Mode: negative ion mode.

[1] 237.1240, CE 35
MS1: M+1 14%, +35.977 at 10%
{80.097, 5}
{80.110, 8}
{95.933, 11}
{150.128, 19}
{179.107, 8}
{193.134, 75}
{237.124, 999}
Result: Ion formula C12H17N2O3-; adduct and structure open. Retention 2.1 min.
Peaks:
- 150.128 C10H16N- (loss of C2HNO3)
- 179.107 C11H15O2- (loss of CH2N2O)
- 193.134 C11H17N2O- (loss of CO2)
- 237.124 precursor

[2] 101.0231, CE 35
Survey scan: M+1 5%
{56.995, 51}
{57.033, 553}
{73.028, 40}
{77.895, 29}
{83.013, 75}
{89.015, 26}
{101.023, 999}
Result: Ion formula C4H5O3-; adduct and structure open. Retention 2.2 min.
Peaks:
- 57.033 C3H5O- (loss of CO2)
- 73.028 C3H5O2- (loss of CO)
- 83.013 C4H3O2- (loss of H2O)
- 101.023 precursor

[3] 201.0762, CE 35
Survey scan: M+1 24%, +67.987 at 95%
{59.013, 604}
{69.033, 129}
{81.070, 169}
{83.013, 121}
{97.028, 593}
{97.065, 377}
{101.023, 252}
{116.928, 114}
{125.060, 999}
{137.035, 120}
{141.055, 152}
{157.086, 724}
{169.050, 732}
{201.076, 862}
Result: Ion formula C9H13O5-; adduct and structure open. Retention 2.3 min.
Peaks:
- 59.013 C2H3O2-
- 69.033 C4H5O-
- 81.070 C6H9-
- 83.013 C4H3O2-
- 97.028 C5H5O2-
- 97.065 C6H9O-
- 101.023 C4H5O3-
- 125.060 C7H9O2- (loss of C2H4O3)
- 141.055 C7H9O3- (loss of C2H4O2)
- 157.086 C8H13O3- (loss of CO2)
- 169.050 C8H9O4- (loss of CH4O)
- 201.076 precursor

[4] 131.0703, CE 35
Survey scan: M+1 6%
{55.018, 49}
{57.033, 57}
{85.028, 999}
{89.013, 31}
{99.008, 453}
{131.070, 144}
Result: Ion formula C6H11O3-; adduct and structure open. Retention 2.5 min.
Peaks:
- 55.018 C3H3O- (loss of C3H8O2)
- 57.033 C3H5O- (loss of C3H6O2)
- 85.028 C4H5O2- (loss of C2H6O)
- 131.070 precursor

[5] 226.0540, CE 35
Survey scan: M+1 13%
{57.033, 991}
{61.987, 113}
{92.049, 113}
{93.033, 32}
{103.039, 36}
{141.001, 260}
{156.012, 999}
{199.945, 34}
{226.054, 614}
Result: Ion formula C10H12NO3S-; adduct and structure open. Likely class: Benzene and substituted derivatives. Retention 2.6 min.
Peaks:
- 57.033 C3H5O-
- 92.049 C6H6N-
- 141.001 C6H5O2S- (loss of C4H7NO)
- 156.012 C6H6NO2S- (loss of C4H6O)
- 226.054 precursor

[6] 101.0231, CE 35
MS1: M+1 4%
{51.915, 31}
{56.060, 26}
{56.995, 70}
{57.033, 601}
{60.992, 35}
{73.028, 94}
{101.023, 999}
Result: Ion formula C4H5O3-; adduct and structure open. Retention 2.7 min.
Peaks:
- 57.033 C3H5O- (loss of CO2)
- 60.992 CHO3- (loss of C3H4)
- 73.028 C3H5O2- (loss of CO)
- 101.023 precursor

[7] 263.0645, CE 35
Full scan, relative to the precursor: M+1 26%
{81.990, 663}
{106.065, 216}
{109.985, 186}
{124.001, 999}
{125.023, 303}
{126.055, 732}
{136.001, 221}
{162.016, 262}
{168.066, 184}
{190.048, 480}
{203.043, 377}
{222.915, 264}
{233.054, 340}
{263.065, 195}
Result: C10H12N2NaO5-; most likely C10H14N2O5 as [M+Na-2H]-. No structure assigned. This ion alone may not settle the call. Retention 2.7 min.
Peaks:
- 81.990 CHNNaO2-
- 106.065 C7H8N-
- 109.985 C2HNNaO3-
- 124.001 C3H3NNaO3-
- 125.023 C6H5O3-
- 126.055 C6H8NO2-
- 136.001 C4H3NNaO3-
- 162.016 C6H5NNaO3-
- 168.066 C8H10NO3- (loss of C2H2NNaO2)
- 233.054 C9H10N2NaO4- (loss of CH2O)
- 263.065 precursor

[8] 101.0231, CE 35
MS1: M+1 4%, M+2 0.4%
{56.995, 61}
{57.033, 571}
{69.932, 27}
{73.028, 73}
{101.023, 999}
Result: Ion formula C4H5O3-; adduct and structure open. Retention 2.9 min.
Peaks:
- 57.033 C3H5O- (loss of CO2)
- 73.028 C3H5O2- (loss of CO)
- 101.023 precursor

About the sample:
Mass spectrometer: Q Exactive
Preparation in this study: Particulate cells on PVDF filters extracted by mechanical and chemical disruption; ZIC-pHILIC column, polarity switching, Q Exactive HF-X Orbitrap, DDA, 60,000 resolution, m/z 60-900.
Sample metadata: run type: standard; method: HILIC negative mode DDA; material: standard mix of compounds in water; chromatography: HILIC; SeQuant ZIC- pHILIC (150 x 2.1mm,5um); sample source: Standards
Dataset: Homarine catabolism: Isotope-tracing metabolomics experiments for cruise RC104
